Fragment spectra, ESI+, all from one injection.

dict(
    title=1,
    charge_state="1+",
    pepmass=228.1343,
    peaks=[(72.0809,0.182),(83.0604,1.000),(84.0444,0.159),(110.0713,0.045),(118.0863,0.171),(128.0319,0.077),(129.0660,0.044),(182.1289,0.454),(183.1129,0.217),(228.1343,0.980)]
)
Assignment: Level 3: related to the [M+H]+ ion of Pyroglutamylvaline, CC(C)C(NC(=O)C1CCC(=O)N1)C(=O)O, with +HN -O (-0.9840 Da). 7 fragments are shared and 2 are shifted. So [M+H]+ of C10H17N3O3. Treat the relationship as a lead only. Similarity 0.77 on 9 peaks. Retention time: 46 s.
Annotated peaks: 72.0809 C4H10N+ loss of C6H8N2O3; 83.0604 C4H7N2+ loss of C6H11NO3; 84.0444 C4H6NO+ loss of C6H12N2O2; 118.0863 C5H12NO2+ loss of C5H6N2O; 129.0660 C5H9N2O2+ loss of C5H9NO; 182.1289 C9H16N3O+ loss of CH2O2; 183.1129 C9H15N2O2+ loss of CH3NO; 228.1343 C10H18N3O3+ precursor

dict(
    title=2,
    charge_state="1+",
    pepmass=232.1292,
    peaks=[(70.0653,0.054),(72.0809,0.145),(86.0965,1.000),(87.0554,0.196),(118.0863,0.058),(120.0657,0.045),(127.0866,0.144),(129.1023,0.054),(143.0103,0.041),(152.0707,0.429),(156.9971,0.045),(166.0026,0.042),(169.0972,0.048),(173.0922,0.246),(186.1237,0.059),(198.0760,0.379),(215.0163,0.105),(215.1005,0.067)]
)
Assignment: Ion C9H18N3O4+, likely [M+H]+ of C9H17N3O4; structure open. Likely class: Carboxylic acids and derivatives. Retention time: 47 s.
Annotated peaks: 70.0653 C4H8N+ loss of C5H10N2O4; 72.0809 C4H10N+ loss of C5H8N2O4; 86.0965 C5H12N+ loss of C4H6N2O4; 87.0554 C3H7N2O+ loss of C6H11NO3; 118.0863 C5H12NO2+ loss of C4H6N2O2; 120.0657 C4H10NO3+ loss of C5H8N2O; 127.0866 C6H11N2O+ loss of C3H7NO3; 129.1023 C6H13N2O+ loss of C3H5NO3; 152.0707 C8H10NO2+ loss of CH8N2O2; 169.0972 C8H13N2O2+ loss of CH5NO2; 173.0922 C7H13N2O3+ loss of C2H5NO; 186.1237 C8H16N3O2+ loss of CH2O2
Ranked candidates for C9H17N3O4 [M+H]+: Asn-Val, CC(C)C(NC(=O)C(N)CC(N)=O)C(=O)O, p=0.32; not listed, p=0.68

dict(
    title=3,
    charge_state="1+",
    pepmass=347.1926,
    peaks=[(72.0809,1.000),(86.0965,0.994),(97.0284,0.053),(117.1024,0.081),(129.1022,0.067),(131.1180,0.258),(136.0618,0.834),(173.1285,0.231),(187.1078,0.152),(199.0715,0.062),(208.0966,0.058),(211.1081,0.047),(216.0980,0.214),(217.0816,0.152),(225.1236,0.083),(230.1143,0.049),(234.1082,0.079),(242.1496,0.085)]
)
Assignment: Ion C14H27N4O6+, likely [M+H]+ of C14H26N4O6; structure open. Retention time: 48 s.
Annotated peaks: 72.0809 C4H10N+; 86.0965 C5H12N+; 97.0284 C5H5O2+; 117.1024 C5H13N2O+; 129.1022 C6H13N2O+; 131.1180 C6H15N2O+; 173.1285 C8H17N2O2+ loss of C6H10N2O4; 187.1078 C8H15N2O3+ loss of C6H12N2O3; 199.0715 C8H11N2O4+ loss of C6H16N2O2; 208.0966 C11H14NO3+ loss of C3H13N3O3; 211.1081 C10H15N2O3+ loss of C4H12N2O3; 216.0980 C8H14N3O4+ loss of C6H13NO2; 217.0816 C8H13N2O5+ loss of C6H14N2O; 225.1236 C11H17N2O3+ loss of C3H10N2O3; 230.1143 C9H16N3O4+ loss of C5H11NO2; 234.1082 C8H16N3O5+ loss of C6H11NO; 242.1496 C11H20N3O3+ loss of C3H7NO3
Ranked candidates for C14H26N4O6 [M+H]+: Leu-Gln-Ser, CC(C)CC(N)C(=O)NC(CCC(N)=O)C(=O)NC(CO)C(=O)O, p=0.10; Ile-Gln-Ser, CCC(C)C(N)C(=O)NC(CCC(N)=O)C(=O)NC(CO)C(=O)O, p=0.04; not listed, p=0.86

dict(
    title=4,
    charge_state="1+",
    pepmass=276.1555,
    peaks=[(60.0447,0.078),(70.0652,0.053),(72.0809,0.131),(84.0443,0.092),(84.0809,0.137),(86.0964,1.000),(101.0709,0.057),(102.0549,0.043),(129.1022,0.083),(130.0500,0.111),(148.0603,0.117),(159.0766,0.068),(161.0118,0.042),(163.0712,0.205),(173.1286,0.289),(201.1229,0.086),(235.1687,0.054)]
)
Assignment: Ion C11H22N3O5+, likely [M+H]+ of C11H21N3O5; structure open. Likely class: Polypeptides. Retention time: 48 s.
Annotated peaks: 60.0447 C2H6NO+; 70.0652 C4H8N+; 72.0809 C4H10N+; 84.0443 C4H6NO+ loss of C7H16N2O4; 84.0809 C5H10N+ loss of C6H12N2O5; 86.0964 C5H12N+ loss of C6H10N2O5; 101.0709 C4H9N2O+ loss of C7H13NO4; 102.0549 C4H8NO2+ loss of C7H14N2O3; 129.1022 C6H13N2O+ loss of C5H9NO4; 130.0500 C5H8NO3+ loss of C6H14N2O2; 148.0603 C5H10NO4+ loss of C6H12N2O; 159.0766 C6H11N2O3+ loss of C5H11NO2; 163.0712 C5H11N2O4+ loss of C6H11NO; 173.1286 C8H17N2O2+ loss of C3H5NO3; 201.1229 C9H17N2O3+ loss of C2H5NO2

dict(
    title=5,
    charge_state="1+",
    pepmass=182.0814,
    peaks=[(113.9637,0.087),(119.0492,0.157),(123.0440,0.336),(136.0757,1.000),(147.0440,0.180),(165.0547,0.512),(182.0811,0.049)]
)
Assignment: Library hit: Tyrosine; C9H11NO3; [M+H]+; NC(Cc1ccc(O)cc1)C(=O)O. No standard was run, so an isomer is possible. Class: Organic acids and derivatives > Carboxylic acids and derivatives. Retention time: 48 s.
Annotated peaks: 119.0492 C8H7O+ loss of CH5NO2; 123.0440 C7H7O2+ loss of C2H5NO; 136.0757 C8H10NO+ loss of CH2O2; 147.0440 C9H7O2+ loss of H2O + NH3; 165.0547 C9H9O3+ loss of NH3; 182.0811 C9H12NO3+ precursor

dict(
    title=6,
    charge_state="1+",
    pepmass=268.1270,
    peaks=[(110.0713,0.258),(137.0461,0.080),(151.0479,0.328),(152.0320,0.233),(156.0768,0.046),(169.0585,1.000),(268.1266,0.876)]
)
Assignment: Ion C10H19N3NaO4+, likely [M+Na]+ of C10H19N3O4; structure open. Likely class: Carboxylic acids and derivatives. Retention time: 49 s.
Annotated peaks: 110.0713 C5H8N3+ loss of C5H11NaO4; 151.0479 C5H8N2NaO2+ loss of C5H11NO2; 152.0320 C5H7NNaO3+ loss of C5H12N2O; 156.0768 C6H10N3O2+ loss of C4H9NaO2; 169.0585 C5H10N2NaO3+ loss of C5H9NO; 268.1266 C10H19N3NaO4+ precursor
Ranked candidates for C10H19N3O4 [M+Na]+: H-Val-Gln-OH, CC(C)C(N)C(=O)NC(CCC(N)=O)C(=O)O, p=0.23; Glutaminyl-Valine, CC(C)C(NC(=O)C(N)CCC(N)=O)C(=O)O, p=0.06; not listed, p=0.71

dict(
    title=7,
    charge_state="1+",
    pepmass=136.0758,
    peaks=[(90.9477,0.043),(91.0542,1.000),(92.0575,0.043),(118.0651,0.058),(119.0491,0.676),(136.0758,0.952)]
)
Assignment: Ion formula C8H10NO+; adduct and structure open. May be an in-source fragment. Retention time: 51 s.
Annotated peaks: 91.0542 C7H7+ loss of CH3NO; 118.0651 C8H8N+ loss of H2O; 119.0491 C8H7O+ loss of NH3; 136.0758 C8H10NO+ precursor

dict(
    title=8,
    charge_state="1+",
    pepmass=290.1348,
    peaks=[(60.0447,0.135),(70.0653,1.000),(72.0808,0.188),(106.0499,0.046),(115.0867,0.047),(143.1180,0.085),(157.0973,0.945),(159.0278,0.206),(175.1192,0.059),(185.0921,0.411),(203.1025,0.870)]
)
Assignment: Ion C11H20N3O6+, likely [M+H]+ of C11H19N3O6; structure open. Likely class: Polypeptides. Retention time: 52 s.
Annotated peaks: 60.0447 C2H6NO+; 70.0653 C4H8N+; 72.0808 C4H10N+; 106.0499 C3H8NO3+ loss of C8H12N2O3; 115.0867 C5H11N2O+ loss of C6H9NO5; 143.1180 C7H15N2O+ loss of C4H5NO5; 157.0973 C7H13N2O2+ loss of C4H7NO4; 159.0278 C4H5N3O4+•; 185.0921 C8H13N2O3+ loss of C3H7NO3; 203.1025 C8H15N2O4+ loss of C3H5NO2
Ranked candidates for C11H19N3O6 [M+H]+: Ser-Pro-Ser, NC(CO)C(=O)N1CCCC1C(=O)NC(CO)C(=O)O, p=0.41; Pro-Ser-Ser, O=C(O)C(CO)NC(=O)C(CO)NC(=O)C1CCCN1, p=0.03; not listed, p=0.56

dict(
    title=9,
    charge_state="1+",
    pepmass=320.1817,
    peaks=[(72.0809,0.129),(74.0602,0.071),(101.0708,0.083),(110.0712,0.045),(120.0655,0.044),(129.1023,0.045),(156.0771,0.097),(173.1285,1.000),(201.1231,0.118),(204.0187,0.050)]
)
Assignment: Ion C13H26N3O6+, likely [M+H]+ of C13H25N3O6; structure open. Likely class: Polypeptides. Retention time: 52 s.
Annotated peaks: 72.0809 C4H10N+; 74.0602 C3H8NO+; 101.0708 C4H9N2O+; 110.0712 C5H8N3+; 120.0655 C4H10NO3+; 129.1023 C6H13N2O+ loss of C7H13NO5; 156.0771 C6H10N3O2+ loss of C7H16O4; 173.1285 C8H17N2O2+ loss of C5H9NO4; 201.1231 C9H17N2O3+ loss of C4H9NO3
Ranked candidates for C13H25N3O6 [M+H]+: Thr-Val-Thr, CC(C)C(NC(=O)C(N)C(C)O)C(=O)NC(C(=O)O)C(C)O, p=0.46; not listed, p=0.54

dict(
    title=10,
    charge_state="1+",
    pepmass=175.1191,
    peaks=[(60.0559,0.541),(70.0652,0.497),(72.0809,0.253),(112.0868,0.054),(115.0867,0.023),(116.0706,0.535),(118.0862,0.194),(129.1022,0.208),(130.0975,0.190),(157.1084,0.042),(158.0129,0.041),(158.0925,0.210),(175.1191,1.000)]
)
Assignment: Neutral formula C6H14N4O2 ([M+H]+); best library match Arginine, SMILES N=C(N)NCCCC(N)C(=O)O. Compound class: Carboxylic acids and derivatives. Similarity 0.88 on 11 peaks. Retention time: 53 s.
Annotated peaks: 70.0652 C4H8N+ loss of C2H7N3O2; 72.0809 C4H10N+ loss of C2H5N3O2; 112.0868 C5H10N3+ loss of CH5NO2; 115.0867 C5H11N2O+ loss of CH4N2O; 116.0706 C5H10NO2+ (piece *CCCC(N)C(=O)O); 130.0975 C5H12N3O+ loss of CH3NO; 157.1084 C6H13N4O+ loss of H2O; 158.0925 C6H12N3O2+ loss of NH3; 175.1191 C6H15N4O2+ precursor

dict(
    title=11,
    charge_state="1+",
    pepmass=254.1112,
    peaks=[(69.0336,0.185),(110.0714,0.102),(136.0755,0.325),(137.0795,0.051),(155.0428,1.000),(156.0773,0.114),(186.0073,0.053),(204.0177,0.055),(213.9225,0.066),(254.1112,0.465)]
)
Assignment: Ion C9H17N3NaO4+, likely [M+Na]+ of C9H17N3O4; structure open. Likely class: Carboxylic acids and derivatives. Retention time: 54 s.
Annotated peaks: 69.0336 C4H5O+ loss of C5H12N3NaO3; 110.0714 C5H8N3+ loss of C4H9NaO4; 136.0755 C8H10NO+ loss of CH7N2NaO3; 155.0428 C4H8N2NaO3+ loss of C5H9NO; 156.0773 C6H10N3O2+ loss of C3H7NaO2; 254.1112 C9H17N3NaO4+ precursor
Ranked candidates for C9H17N3O4 [M+Na]+: H-Val-Asn-OH, CC(C)C(N)C(=O)NC(CC(N)=O)C(=O)O, p=0.18; not listed, p=0.82

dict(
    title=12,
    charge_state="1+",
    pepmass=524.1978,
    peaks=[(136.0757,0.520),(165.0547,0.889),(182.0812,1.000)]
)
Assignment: Level 4: C21H34NO14+. Retention time: 54 s.
Annotated peaks: 165.0547 C9H9O3+; 182.0812 C9H12NO3+

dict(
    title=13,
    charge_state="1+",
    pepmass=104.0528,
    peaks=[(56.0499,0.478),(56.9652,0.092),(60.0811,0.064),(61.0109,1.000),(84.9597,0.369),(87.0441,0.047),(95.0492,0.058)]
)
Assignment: Ion formula C4H10NS+; adduct and structure open. May be an in-source fragment. Retention time: 55 s.
Annotated peaks: 56.0499 C3H6N+ loss of CH4S; 60.0811 C3H10N+ loss of CS; 61.0109 C2H5S+ loss of C2H5N

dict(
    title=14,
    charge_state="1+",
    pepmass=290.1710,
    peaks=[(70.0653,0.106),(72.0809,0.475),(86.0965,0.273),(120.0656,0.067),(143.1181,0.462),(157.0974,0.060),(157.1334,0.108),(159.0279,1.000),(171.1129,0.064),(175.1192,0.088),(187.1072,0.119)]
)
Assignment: Ion C12H24N3O5+, likely [M+H]+ of C12H23N3O5; structure open. Retention time: 61 s.
Annotated peaks: 70.0653 C4H8N+; 72.0809 C4H10N+; 86.0965 C5H12N+; 120.0656 C4H10NO3+ loss of C8H14N2O2; 143.1181 C7H15N2O+ loss of C5H9NO4; 157.0974 C7H13N2O2+ loss of C5H11NO3; 157.1334 C8H17N2O+ loss of C4H7NO4; 159.0279 C6H7O5+ loss of C6H17N3; 171.1129 C8H15N2O2+ loss of C4H9NO3; 187.1072 C8H15N2O3+ loss of C4H9NO2
Ranked candidates for C12H23N3O5 [M+H]+: Val-Ala-Thr, CC(NC(=O)C(N)C(C)C)C(=O)NC(C(=O)O)C(C)O, p=0.12; not listed, p=0.88

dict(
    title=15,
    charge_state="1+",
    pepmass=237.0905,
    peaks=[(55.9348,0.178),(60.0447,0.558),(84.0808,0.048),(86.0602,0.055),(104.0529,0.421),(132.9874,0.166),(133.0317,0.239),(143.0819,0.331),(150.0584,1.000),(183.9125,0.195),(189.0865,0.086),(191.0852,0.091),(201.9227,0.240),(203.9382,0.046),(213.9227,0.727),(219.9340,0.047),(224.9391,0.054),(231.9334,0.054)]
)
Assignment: Ion C8H17N2O4S+, likely [M+H]+ of C8H16N2O4S; structure open. Likely class: Carboxylic acids and derivatives. Retention time: 66 s.
Annotated peaks: 60.0447 C2H6NO+ loss of C6H11NO3S; 84.0808 C5H10N+ loss of C3H7NO4S; 86.0602 C4H8NO+ loss of C4H9NO3S; 104.0529 C4H10NS+ loss of C4H7NO4; 133.0317 C5H9O2S+ loss of C3H8N2O2; 143.0819 C6H11N2O2+ loss of C2H6O2S; 150.0584 C5H12NO2S+ loss of C3H5NO2; 189.0865 C7H13N2O4+ loss of CH4S; 191.0852 C7H15N2O2S+ loss of CH2O2
Ranked candidates for C8H16N2O4S [M+H]+: Serylmethionine, CSCCC(NC(=O)C(N)CO)C(=O)O, p=0.49; not listed, p=0.51

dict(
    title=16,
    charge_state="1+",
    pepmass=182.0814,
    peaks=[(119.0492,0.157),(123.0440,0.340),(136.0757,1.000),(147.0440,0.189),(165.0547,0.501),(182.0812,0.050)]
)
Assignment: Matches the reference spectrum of Tyrosine. Formula C9H11NO3, ion [M+H]+, structure NC(Cc1ccc(O)cc1)C(=O)O. Class: Carboxylic acids and derivatives. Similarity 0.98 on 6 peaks. Retention time: 70 s.
Annotated peaks: 119.0492 C8H7O+ loss of CH5NO2; 123.0440 C7H7O2+ loss of C2H5NO; 136.0757 C8H10NO+ loss of CH2O2; 147.0440 C9H7O2+ loss of H2O + NH3; 165.0547 C9H9O3+ loss of NH3; 182.0812 C9H12NO3+ precursor

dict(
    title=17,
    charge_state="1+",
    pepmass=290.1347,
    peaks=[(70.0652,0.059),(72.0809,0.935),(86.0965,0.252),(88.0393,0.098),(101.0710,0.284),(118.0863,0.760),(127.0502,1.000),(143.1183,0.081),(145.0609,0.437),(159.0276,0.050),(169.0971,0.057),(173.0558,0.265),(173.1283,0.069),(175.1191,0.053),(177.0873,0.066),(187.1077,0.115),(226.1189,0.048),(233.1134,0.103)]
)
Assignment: Ion C11H20N3O6+, likely [M+H]+ of C11H19N3O6; structure open. Retention time: 78 s.
Annotated peaks: 70.0652 C4H8N+; 72.0809 C4H10N+; 86.0965 C5H12N+; 88.0393 C3H6NO2+; 101.0710 C4H9N2O+ loss of C7H11NO5; 118.0863 C5H12NO2+ loss of C6H8N2O4; 127.0502 C5H7N2O2+ loss of C6H13NO4; 143.1183 C7H15N2O+ loss of C4H5NO5; 145.0609 C5H9N2O3+ loss of C6H11NO3; 169.0971 C8H13N2O2+ loss of C3H7NO4; 173.0558 C6H9N2O4+ loss of C5H11NO2; 173.1283 C8H17N2O2+ loss of C3H3NO4; 177.0873 C6H13N2O4+ loss of C5H7NO2; 187.1077 C8H15N2O3+ loss of C3H5NO3; 226.1189 C10H16N3O3+ loss of CH2O2 + H2O; 233.1134 C9H17N2O5+ loss of C2H3NO
Ranked candidates for C11H19N3O6 [M+H]+: Gly-Asp-Val, CC(C)C(NC(=O)C(CC(=O)O)NC(=O)CN)C(=O)O, p=0.47; not listed, p=0.53

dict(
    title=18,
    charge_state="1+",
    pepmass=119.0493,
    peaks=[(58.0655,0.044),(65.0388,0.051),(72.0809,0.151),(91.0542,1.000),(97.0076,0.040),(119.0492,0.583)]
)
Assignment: Ion formula C8H7O+; adduct and structure open. May be an in-source fragment. Retention time: 79 s.
Annotated peaks: 65.0388 C5H5+ loss of C3H2O; 91.0542 C7H7+ loss of CO; 119.0492 C8H7O+ precursor

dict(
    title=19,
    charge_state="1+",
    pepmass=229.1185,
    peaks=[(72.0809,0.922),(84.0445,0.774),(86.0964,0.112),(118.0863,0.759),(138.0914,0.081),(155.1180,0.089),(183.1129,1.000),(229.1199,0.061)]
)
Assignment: Ion formula C10H17N2O4+; adduct and structure open. Likely class: Carboxylic acids and derivatives. Retention time: 79 s.
Annotated peaks: 72.0809 C4H10N+ loss of C6H7NO4; 84.0445 C4H6NO+ loss of C6H11NO3; 86.0964 C5H12N+ loss of C5H5NO4; 118.0863 C5H12NO2+ loss of C5H5NO2; 138.0914 C8H12NO+ loss of C2H5NO3; 155.1180 C8H15N2O+ loss of C2H2O3; 183.1129 C9H15N2O2+ loss of CH2O2; 229.1199 C10H17N2O4+ precursor
Ranked candidates for C10H16N2O4 [M+H]+: Pyroglutamylvaline, CC(C)C(NC(=O)C1CCC(=O)N1)C(=O)O, p=0.29; 3-(3,6-dioxo-5-propan-2-ylpiperazin-2-yl)propanoic acid, CC(C)C1NC(=O)C(CCC(=O)O)NC1=O, p=0.07; not listed, p=0.64

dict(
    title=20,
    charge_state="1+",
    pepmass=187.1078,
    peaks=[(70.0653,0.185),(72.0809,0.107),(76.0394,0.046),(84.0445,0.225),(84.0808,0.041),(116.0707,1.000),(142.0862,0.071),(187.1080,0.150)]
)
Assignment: Ion formula C8H15N2O3+; adduct and structure open. Likely class: Carboxylic acids and derivatives. May be an in-source fragment. Retention time: 79 s.
Annotated peaks: 70.0653 C4H8N+ loss of C4H7NO3; 72.0809 C4H10N+ loss of C4H5NO3; 76.0394 C2H6NO2+ loss of C6H9NO; 84.0445 C4H6NO+ loss of C4H9NO2; 84.0808 C5H10N+ loss of C3H5NO3; 116.0707 C5H10NO2+ loss of C3H5NO; 142.0862 C7H12NO2+ loss of CH3NO; 187.1080 C8H15N2O3+ precursor

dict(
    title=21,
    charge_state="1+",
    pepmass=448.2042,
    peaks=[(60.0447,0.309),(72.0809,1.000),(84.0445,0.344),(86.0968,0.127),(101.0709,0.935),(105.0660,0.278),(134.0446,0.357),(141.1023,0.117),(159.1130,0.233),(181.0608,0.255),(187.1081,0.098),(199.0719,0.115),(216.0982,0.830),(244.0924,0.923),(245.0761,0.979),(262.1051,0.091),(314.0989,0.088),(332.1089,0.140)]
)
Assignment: Ion C17H30N5O9+, likely [M+H]+ of C17H29N5O9; structure open. Likely class: Carboxylic acids and derivatives. Retention time: 80 s.
Annotated peaks: 60.0447 C2H6NO+; 72.0809 C4H10N+; 84.0445 C4H6NO+; 86.0968 C5H12N+; 101.0709 C4H9N2O+; 105.0660 C3H9N2O2+; 134.0446 C4H8NO4+; 141.1023 C7H13N2O+; 159.1130 C7H15N2O2+; 181.0608 C8H9N2O3+; 187.1081 C8H15N2O3+; 199.0719 C8H11N2O4+; 216.0982 C8H14N3O4+; 244.0924 C9H14N3O5+; 245.0761 C9H13N2O6+; 314.0989 C12H16N3O7+ loss of C5H14N2O2; 332.1089 C12H18N3O8+ loss of C5H12N2O
Ranked candidates for C17H29N5O9 [M+H]+: CC(C)C(N)C(=O)NC(CO)C(=O)NC(CCC(N)=O)C(=O)NC(CC(=O)O)C(=O)O (in silico), p=0.15; not listed, p=0.85

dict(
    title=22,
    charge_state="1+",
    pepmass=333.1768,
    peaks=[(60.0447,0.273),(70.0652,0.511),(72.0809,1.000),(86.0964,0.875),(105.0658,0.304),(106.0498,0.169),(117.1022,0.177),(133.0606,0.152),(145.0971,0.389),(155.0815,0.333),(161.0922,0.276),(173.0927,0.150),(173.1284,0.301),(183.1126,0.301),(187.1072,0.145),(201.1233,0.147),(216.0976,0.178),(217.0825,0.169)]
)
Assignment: Ion C13H25N4O6+, likely [M+H]+ of C13H24N4O6; structure open. Retention time: 80 s.
Annotated peaks: 60.0447 C2H6NO+; 70.0652 C4H8N+; 72.0809 C4H10N+; 86.0964 C5H12N+; 105.0658 C3H9N2O2+; 106.0498 C3H8NO3+; 117.1022 C5H13N2O+; 133.0606 C4H9N2O3+; 145.0971 C6H13N2O2+ loss of C7H12N2O4; 155.0815 C7H11N2O2+ loss of C6H14N2O4; 161.0922 C6H13N2O3+ loss of C7H12N2O3; 173.0927 C7H13N2O3+ loss of C6H12N2O3; 173.1284 C8H17N2O2+ loss of C5H8N2O4; 183.1126 C9H15N2O2+ loss of C4H10N2O4; 187.1072 C8H15N2O3+ loss of C5H10N2O3; 201.1233 C9H17N2O3+ loss of C4H8N2O3; 216.0976 C8H14N3O4+ loss of C5H11NO2; 217.0825 C8H13N2O5+ loss of C5H12N2O

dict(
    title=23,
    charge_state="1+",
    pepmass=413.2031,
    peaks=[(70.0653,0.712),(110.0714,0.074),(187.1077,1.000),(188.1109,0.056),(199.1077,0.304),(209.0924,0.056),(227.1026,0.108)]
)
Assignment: Ion C18H29N4O7+, likely [M+H]+ of C18H28N4O7; structure open. Likely class: Polypeptides. Retention time: 81 s.
Annotated peaks: 70.0653 C4H8N+; 110.0714 C5H8N3+; 187.1077 C8H15N2O3+; 199.1077 C9H15N2O3+; 209.0924 C10H13N2O3+; 227.1026 C10H15N2O4+ loss of C8H14N2O3
Ranked candidates for C18H28N4O7 [M+H]+: CC(NC(=O)C1CCCN1C(=O)C(CCC(=O)O)NC(=O)C1CCCN1)C(=O)O (in silico), p=0.20; not listed, p=0.80

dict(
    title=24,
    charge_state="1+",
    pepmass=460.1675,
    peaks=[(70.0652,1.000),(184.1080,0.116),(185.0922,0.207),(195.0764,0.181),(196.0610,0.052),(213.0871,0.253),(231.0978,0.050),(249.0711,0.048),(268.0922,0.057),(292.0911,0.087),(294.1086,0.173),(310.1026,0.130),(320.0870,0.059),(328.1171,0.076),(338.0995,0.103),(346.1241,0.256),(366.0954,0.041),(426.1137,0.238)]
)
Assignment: Ion C17H26N5O10+, likely [M+H]+ of C17H25N5O10; structure open. Likely class: Peptidomimetics. Retention time: 83 s.
Annotated peaks: 70.0652 C4H8N+; 184.1080 C8H14N3O2+; 185.0922 C8H13N2O3+; 195.0764 C9H11N2O3+; 213.0871 C9H13N2O4+; 231.0978 C9H15N2O5+; 249.0711 C8H13N2O7+; 268.0922 C11H14N3O5+ loss of C6H12N2O5; 294.1086 C13H16N3O5+ loss of C4H10N2O5; 310.1026 C13H16N3O6+ loss of C4H10N2O4; 320.0870 C14H14N3O6+ loss of C3H12N2O4; 346.1241 C13H20N3O8+ loss of C4H6N2O2
Ranked candidates for C17H25N5O10 [M+H]+: NC(=O)CC(N)C(=O)N1CCCC1C(=O)NC(CC(=O)O)C(=O)NC(CC(=O)O)C(=O)O (in silico), p=0.20; not listed, p=0.80

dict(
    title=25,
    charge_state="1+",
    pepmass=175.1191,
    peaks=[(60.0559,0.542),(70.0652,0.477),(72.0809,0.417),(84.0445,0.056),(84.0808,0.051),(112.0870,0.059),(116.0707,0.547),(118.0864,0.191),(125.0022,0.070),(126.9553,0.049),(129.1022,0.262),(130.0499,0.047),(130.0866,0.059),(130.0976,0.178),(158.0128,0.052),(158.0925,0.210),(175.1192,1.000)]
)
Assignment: Level 3: C6H14N4O2 | [M+H]+ | Arginine or isomer | N=C(N)NCCCC(N)C(=O)O. Class: Organic acids and derivatives > Carboxylic acids and derivatives. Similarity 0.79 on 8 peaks. Retention time: 83 s.
Annotated peaks: 70.0652 C4H8N+ loss of C2H7N3O2; 72.0809 C4H10N+ loss of C2H5N3O2; 112.0870 C5H10N3+ loss of CH5NO2; 116.0707 C5H10NO2+ loss of CH5N3; 130.0976 C5H12N3O+ loss of CH3NO; 158.0925 C6H12N3O2+ loss of NH3; 175.1192 C6H15N4O2+ precursor

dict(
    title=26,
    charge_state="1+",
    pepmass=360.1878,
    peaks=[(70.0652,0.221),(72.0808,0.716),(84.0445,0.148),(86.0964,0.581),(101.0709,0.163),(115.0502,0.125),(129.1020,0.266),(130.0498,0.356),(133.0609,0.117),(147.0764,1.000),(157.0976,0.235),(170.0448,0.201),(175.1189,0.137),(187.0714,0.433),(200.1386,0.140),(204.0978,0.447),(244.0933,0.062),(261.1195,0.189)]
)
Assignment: Ion C14H26N5O6+, likely [M+H]+ of C14H25N5O6; structure open. Likely class: Polypeptides. Retention time: 83 s.
Annotated peaks: 70.0652 C4H8N+; 72.0808 C4H10N+; 84.0445 C4H6NO+; 86.0964 C5H12N+; 101.0709 C4H9N2O+; 115.0502 C4H7N2O2+; 129.1020 C6H13N2O+; 130.0498 C5H8NO3+; 133.0609 C4H9N2O3+; 147.0764 C5H11N2O3+; 157.0976 C7H13N2O2+; 170.0448 C7H8NO4+ loss of C7H18N4O2; 175.1189 C6H15N4O2+ loss of C8H11NO4; 187.0714 C7H11N2O4+ loss of C7H15N3O2; 200.1386 C9H18N3O2+ loss of C5H8N2O4; 204.0978 C7H14N3O4+ loss of C7H12N2O2; 244.0933 C9H14N3O5+ loss of C5H12N2O; 261.1195 C9H17N4O5+ loss of C5H9NO
Ranked candidates for C14H25N5O6 [M+H]+: CC(C)C(N)C(=O)NCC(=O)NCC(=O)NC(CCC(N)=O)C(=O)O (in silico), p=0.19; not listed, p=0.81

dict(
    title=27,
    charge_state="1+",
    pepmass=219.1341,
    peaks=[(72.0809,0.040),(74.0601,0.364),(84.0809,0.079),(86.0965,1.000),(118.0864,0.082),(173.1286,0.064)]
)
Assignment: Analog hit: Thr-Ile | CCC(C)C(NC(=O)C(N)C(C)O)C(=O)O | [M+H]+ | delta -14.0157 | -CH2. (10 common, 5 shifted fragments) So [M+H]+ of C9H18N2O4. Most simply one CH2 fewer (demethylated form or lower homolog), position undetermined. Treat the relationship as a lead only. Retention time: 85 s.
Annotated peaks: 72.0809 C4H10N+ loss of C5H9NO4; 74.0601 C3H8NO+ loss of C6H11NO3; 84.0809 C5H10N+ loss of C4H9NO4; 86.0965 C5H12N+ loss of C4H7NO4; 118.0864 C5H12NO2+ loss of C4H7NO2; 173.1286 C8H17N2O2+ loss of CH2O2

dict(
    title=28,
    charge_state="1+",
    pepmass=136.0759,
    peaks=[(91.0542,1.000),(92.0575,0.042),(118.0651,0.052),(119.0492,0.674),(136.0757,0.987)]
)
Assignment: Ion formula C8H10NO+; adduct and structure open. May be an in-source fragment. Retention time: 85 s.
Annotated peaks: 91.0542 C7H7+ loss of CH3NO; 118.0651 C8H8N+ loss of H2O; 119.0492 C8H7O+ loss of NH3; 136.0757 C8H10NO+ precursor

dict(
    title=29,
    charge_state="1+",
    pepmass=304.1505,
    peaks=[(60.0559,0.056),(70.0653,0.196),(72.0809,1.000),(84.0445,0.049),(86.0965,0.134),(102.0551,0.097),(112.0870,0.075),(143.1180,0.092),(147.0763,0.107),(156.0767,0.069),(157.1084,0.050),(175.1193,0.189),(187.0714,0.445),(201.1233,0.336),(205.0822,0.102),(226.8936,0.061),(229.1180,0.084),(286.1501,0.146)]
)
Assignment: Ion C12H22N3O6+, likely [M+H]+ of C12H21N3O6; structure open. Retention time: 86 s.
Annotated peaks: 70.0653 C4H8N+; 72.0809 C4H10N+; 84.0445 C4H6NO+; 86.0965 C5H12N+; 102.0551 C4H8NO2+; 112.0870 C5H10N3+ loss of C7H12O6; 143.1180 C7H15N2O+ loss of C5H7NO5; 147.0763 C5H11N2O3+ loss of C7H11NO3; 156.0767 C6H10N3O2+ loss of C6H12O4; 187.0714 C7H11N2O4+ loss of C5H11NO2; 201.1233 C9H17N2O3+ loss of C3H5NO3; 205.0822 C7H13N2O5+ loss of C5H9NO; 229.1180 C10H17N2O4+ loss of C2H5NO2
Ranked candidates for C12H21N3O6 [M+H]+: Val-Glu-Gly, CC(C)C(N)C(=O)NC(CCC(=O)O)C(=O)NCC(=O)O, p=0.13; not listed, p=0.87

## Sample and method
Source given for the study: Mammalia
MS platform: Q Exactive
Extract: 50% methanol
Material: in vitro digested food
Method: LC-MS/MS, Q Exactive, DDA
Data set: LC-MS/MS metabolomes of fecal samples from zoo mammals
Tags: Feces
MassIVE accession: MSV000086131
